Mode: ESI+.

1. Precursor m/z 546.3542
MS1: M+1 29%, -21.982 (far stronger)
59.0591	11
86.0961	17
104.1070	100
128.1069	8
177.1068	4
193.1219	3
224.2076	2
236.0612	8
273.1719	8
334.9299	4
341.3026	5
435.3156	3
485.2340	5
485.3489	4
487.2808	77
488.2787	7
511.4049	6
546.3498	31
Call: C26H54NO7P, [M+Na]+: LPC 18:0 or an isomer (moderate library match). RT = 210 s CE 20.
Peaks:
- 86.0961: C5H12N+
- 104.1070: C5H14NO+
- 487.2808: C23H45NaO7P+ loss of C3H9N
- 546.3498: precursor

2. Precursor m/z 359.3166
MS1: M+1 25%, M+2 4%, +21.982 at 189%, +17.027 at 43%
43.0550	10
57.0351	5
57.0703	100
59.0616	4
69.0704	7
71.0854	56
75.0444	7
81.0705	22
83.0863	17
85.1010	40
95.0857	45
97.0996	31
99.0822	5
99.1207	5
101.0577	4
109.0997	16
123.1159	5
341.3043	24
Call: MG 18:0, C21H42O4, [M+H]+ (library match). RT = 260 s CE 20.
Peaks:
- 57.0703: C4H9+
- 69.0704: C5H9+
- 71.0854: C5H11+
- 75.0444: C3H7O2+
- 81.0705: C6H9+
- 83.0863: C6H11+
- 85.1010: C6H13+
- 95.0857: C7H11+
- 123.1159: C9H15+
- 341.3043: C21H41O3+ loss of H2O

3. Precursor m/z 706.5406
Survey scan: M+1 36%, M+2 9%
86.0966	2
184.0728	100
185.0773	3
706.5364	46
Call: Likely formula C38H76NO8P ([M+H]+, ion C38H77NO8P+). Estimated probability 0.97. RT = 436 s CE 20.
Peaks:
- 184.0728: C5H15NO4P+
- 706.5364: precursor

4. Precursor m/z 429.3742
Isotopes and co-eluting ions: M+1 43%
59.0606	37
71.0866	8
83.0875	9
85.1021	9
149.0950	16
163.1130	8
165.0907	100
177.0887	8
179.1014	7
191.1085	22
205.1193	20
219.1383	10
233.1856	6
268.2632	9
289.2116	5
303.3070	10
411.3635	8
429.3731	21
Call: Composition C29H49O2+; not identified further. Estimated probability 0.98. RT = 348 s CE 20.
Peaks:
- 149.0950: C10H13O+
- 165.0907: C10H13O2+
- 219.1383: C14H19O2+
- 429.3731: precursor

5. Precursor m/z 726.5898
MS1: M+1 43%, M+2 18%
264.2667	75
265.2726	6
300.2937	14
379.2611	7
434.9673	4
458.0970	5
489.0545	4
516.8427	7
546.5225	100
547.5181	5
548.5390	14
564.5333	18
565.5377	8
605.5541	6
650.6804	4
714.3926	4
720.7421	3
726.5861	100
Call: hexosylceramide; HexCer 18:1;O2/18:1; C42H79NO8; [M+H]+. RT = 384 s CE 20.
Peaks:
- 546.5225: C36H68NO2+
- 548.5390: C36H70NO2+
- 564.5333: C36H70NO3+
- 726.5861: precursor

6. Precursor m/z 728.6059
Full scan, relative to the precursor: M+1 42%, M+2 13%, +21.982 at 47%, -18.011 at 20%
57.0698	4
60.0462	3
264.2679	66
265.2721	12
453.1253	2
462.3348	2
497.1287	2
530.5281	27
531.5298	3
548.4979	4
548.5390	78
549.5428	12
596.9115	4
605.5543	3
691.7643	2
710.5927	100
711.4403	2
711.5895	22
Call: [M+H]+ of HexCer 18:1;O2/18:0, C42H81NO8 (rule-based lipid annotation). RT = 397 s CE 20.
Peaks:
- 57.0698: C4H9+
- 264.2679: C18H34N+
- 530.5281: C36H68NO+
- 548.5390: C36H70NO2+
- 710.5927: C42H80NO7+ loss of H2O

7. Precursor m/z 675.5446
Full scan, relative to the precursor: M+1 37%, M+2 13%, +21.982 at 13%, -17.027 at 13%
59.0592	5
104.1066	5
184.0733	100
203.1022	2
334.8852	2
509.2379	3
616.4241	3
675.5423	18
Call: Fragments are those of a sphingomyelin. Mass fits SM 32:1;O2, C37H75N2O6P, as [M+H]+. RT = 357 s CE 20.
Peaks:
- 104.1066: C5H14NO+
- 184.0733: C5H15NO4P+
- 675.5423: precursor

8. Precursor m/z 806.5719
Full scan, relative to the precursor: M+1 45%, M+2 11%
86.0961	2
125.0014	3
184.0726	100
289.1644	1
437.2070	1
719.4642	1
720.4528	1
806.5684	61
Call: Lipid: PC 38:6 (C46H80NO8P, [M+H]+). RT = 446 s CE 20.
Peaks:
- 184.0726: C5H15NO4P+
- 806.5684: precursor

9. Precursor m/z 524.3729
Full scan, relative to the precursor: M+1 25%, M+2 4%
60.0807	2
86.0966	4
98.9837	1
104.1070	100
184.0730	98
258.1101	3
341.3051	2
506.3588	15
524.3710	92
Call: Lipid: LPC 18:0 (C26H54NO7P, [M+H]+). RT = 207 s CE 20.
Peaks:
- 86.0966: C5H12N+
- 104.1070: C5H14NO+
- 184.0730: C5H15NO4P+
- 506.3588: C26H53NO6P+ loss of H2O
- 524.3710: precursor

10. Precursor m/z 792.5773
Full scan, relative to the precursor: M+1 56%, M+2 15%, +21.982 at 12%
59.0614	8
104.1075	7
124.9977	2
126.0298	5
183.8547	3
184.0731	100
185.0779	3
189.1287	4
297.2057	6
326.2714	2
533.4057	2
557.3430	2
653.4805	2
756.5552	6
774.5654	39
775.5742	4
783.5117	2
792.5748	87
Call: Lipid PC 34:1;O2 (C42H82NO10P, [M+H]+); chains and positions are not fixed. Estimated probability 0.90. RT = 248 s CE 20.
Peaks:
- 104.1075: C5H14NO+
- 184.0731: C5H15NO4P+
- 297.2057: C17H29O4+
- 756.5552: C42H79NO8P+ loss of 2 H2O
- 774.5654: C42H81NO9P+ loss of H2O
- 792.5748: precursor

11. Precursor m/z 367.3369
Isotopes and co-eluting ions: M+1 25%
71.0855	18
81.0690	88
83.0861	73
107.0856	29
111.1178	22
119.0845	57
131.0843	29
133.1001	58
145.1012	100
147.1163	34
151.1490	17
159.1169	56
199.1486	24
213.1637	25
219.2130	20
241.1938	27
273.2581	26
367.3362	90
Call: Composition C27H43+; not identified further. Class: Steroids and steroid derivatives. Estimated probability 0.99. RT = 343 s CE 20.
Peaks:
- 71.0855: C5H11+
- 81.0690: C6H9+
- 83.0861: C6H11+
- 107.0856: C8H11+
- 119.0845: C9H11+
- 133.1001: C10H13+
- 145.1012: C11H13+
- 147.1163: C11H15+
- 159.1169: C12H15+
- 199.1486: C15H19+
- 213.1637: C16H21+
- 273.2581: C20H33+ loss of C7H10
- 367.3362: precursor
Ranked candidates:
- 0.15 4beta-hydroxy-cholesterol (LMST01010014), CC(C)CCCC(C)C1CCC2C3CC=C4C(O)C(O)CCC4(C)C3CCC12C as [M+H-2H2O]+
- 0.05 CC(C)CCCC(C)C1CCC2C3C=CC4=CC=CCC4(C)C3CCC12C as [M+H]+
- 0.04 7alpha-Hydroxycholesterol, CC(C)CCCC(C)C1CCC2C3C(O)C=C4CC(O)CCC4(C)C3CCC12C as [M+H-2H2O]+
- 0.76 none of these

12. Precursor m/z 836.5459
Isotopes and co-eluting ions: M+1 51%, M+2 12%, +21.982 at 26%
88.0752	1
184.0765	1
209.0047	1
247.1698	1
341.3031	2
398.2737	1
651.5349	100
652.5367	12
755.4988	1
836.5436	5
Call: Level 3: PS 40:6 | C46H78NO10P | [M+H]+. RT = 443 s CE 20.
Peaks:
- 651.5349: C43H71O4+
- 836.5436: precursor

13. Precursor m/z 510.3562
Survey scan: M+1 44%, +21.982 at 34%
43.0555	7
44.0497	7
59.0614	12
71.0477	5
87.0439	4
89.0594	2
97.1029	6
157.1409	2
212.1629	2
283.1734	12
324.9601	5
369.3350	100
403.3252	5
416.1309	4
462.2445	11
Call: lysophosphatidylethanolamine; LPE 20:0; C25H52NO7P; [M+H]+. RT = 250 s CE 20.
Peaks:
- 44.0497: C2H6N+
- 87.0439: C4H7O2+
- 369.3350: C23H45O3+

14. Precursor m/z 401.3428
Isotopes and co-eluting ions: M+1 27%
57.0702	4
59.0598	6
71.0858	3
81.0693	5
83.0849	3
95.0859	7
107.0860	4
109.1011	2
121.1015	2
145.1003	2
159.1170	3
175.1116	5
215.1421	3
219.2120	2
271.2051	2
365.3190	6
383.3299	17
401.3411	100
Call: Likely formula C27H44O2 ([M+H]+, ion C27H45O2+). Estimated probability 0.95. RT = 265 s CE 20.
Peaks:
- 57.0702: C4H9+
- 71.0858: C5H11+
- 81.0693: C6H9+
- 83.0849: C6H11+
- 95.0859: C7H11+
- 107.0860: C8H11+
- 109.1011: C8H13+
- 121.1015: C9H13+
- 145.1003: C11H13+
- 159.1170: C12H15+
- 175.1116: C12H15O+
- 215.1421: C15H19O+
- 271.2051: C19H27O+
- 365.3190: C27H41+ loss of 2 H2O
- 383.3299: C27H43O+ loss of H2O
- 401.3411: precursor
Ranked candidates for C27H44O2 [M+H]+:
- 0.28 7-Oxocholesterol, CC(C)CCCC(C)C1CCC2C3C(=O)C=C4CC(O)CCC4(C)C3CCC12C
- 0.10 C=C1CC(O)C(O)CC1=CC=C1CCCC2(C)C1CCC2C(C)CCCC(C)C
- 0.07 cholesta-5,7-dien-3beta,4beta-diol, CC(C)CCCC(C)C1CCC2C3=CC=C4C(O)C(O)CCC4(C)C3CCC21C
- 0.07 alfacalcidol, C=C1C(=CC=C2CCCC3(C)C2CCC3C(C)CCCC(C)C)CC(O)CC1O
- 0.06 5alpha-Cholestane-3,6-dione, CC(C)CCCC(C)C1CCC2C3CC(=O)C4CC(=O)CCC4(C)C3CCC12C
- 0.42 none of these

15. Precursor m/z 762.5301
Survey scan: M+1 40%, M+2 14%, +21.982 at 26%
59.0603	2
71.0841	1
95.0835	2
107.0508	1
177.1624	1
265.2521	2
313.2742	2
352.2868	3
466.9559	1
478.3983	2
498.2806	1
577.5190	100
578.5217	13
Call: Lipid: PS 34:1 (C40H76NO10P, [M+H]+). RT = 447 s CE 20.
Peaks:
- 577.5190: C37H69O4+

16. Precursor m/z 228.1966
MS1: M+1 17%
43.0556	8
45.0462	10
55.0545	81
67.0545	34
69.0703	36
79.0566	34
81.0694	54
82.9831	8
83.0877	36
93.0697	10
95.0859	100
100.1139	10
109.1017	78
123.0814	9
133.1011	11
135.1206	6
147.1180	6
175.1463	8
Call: Composition C13H26NO2+; not identified further. Estimated probability 1.00. RT = 224 s CE 20.
Peaks:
- 55.0545: C4H7+
- 67.0545: C5H7+
- 69.0703: C5H9+
- 81.0694: C6H9+
- 93.0697: C7H9+
- 95.0859: C7H11+
- 109.1017: C8H13+
- 133.1011: C10H13+ loss of C3H13NO2

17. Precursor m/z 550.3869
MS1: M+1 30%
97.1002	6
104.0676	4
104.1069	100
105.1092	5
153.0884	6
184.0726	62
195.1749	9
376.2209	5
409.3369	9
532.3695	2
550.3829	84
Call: [M+H]+ of LPC 20:1, C28H56NO7P (rule-based lipid annotation). RT = 216 s CE 20.
Peaks:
- 97.1002: C7H13+
- 104.1069: C5H14NO+
- 184.0726: C5H15NO4P+
- 195.1749: C13H23O+
- 550.3829: precursor

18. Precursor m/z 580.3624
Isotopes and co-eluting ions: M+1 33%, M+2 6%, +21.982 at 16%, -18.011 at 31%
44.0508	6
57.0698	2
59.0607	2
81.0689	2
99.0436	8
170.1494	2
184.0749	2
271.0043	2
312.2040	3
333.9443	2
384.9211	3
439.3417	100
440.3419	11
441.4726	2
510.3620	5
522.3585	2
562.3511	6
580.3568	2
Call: Composition C28H55NO9P+; not identified further. Class: Glycerophospholipids. Estimated probability 0.99. RT = 211 s CE 20.
Peaks:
- 99.0436: C5H7O2+
- 439.3417: C26H47O5+
- 562.3511: C28H53NO8P+ loss of H2O
- 580.3568: precursor

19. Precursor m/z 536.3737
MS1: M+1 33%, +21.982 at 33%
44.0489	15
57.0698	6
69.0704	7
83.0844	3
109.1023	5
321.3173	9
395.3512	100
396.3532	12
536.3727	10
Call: Level 3: LPE 22:1 | C27H54NO7P | [M+H]+. The chain is known only by its carbons and double bonds. RT = 254 s CE 20.
Peaks:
- 44.0489: C2H6N+
- 57.0698: C4H9+
- 69.0704: C5H9+
- 395.3512: C25H47O3+
- 536.3727: precursor

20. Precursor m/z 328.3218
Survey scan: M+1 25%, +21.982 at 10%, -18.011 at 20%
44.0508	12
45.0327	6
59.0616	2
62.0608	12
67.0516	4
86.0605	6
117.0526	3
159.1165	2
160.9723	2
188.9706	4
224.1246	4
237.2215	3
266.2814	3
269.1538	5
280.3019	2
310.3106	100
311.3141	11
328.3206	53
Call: Composition C20H42NO2+; not identified further. Estimated probability 0.97. RT = 231 s CE 20.
Peaks:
- 45.0327: C2H5O+
- 62.0608: C2H8NO+
- 86.0605: C4H8NO+
- 310.3106: C20H40NO+ loss of H2O
- 328.3206: precursor
Ranked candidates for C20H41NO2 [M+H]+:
- 0.07 N,N-Dimethylsphingosine, CCCCCCCCCCCCCC=CC(O)C(CO)N(C)C
- 0.05 12-hydroxy-N,N-dimethyloctadecanamide, CCCCCCC(O)CCCCCCCCCCC(=O)N(C)C
- 0.03 NAE 18:0, CCCCCCCCCCCCCCCCCC(=O)NCCO
- 0.85 none of these

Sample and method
Study organism: Mesocricetus auratus
Acquired on: Agilent 6545 QTOF
Sample metadata: chromatography: Reversed phase; Agilent InfinityLab Poroshell 120 EC-C18 (100 x 3mm,2.7um); material: Brain
Study: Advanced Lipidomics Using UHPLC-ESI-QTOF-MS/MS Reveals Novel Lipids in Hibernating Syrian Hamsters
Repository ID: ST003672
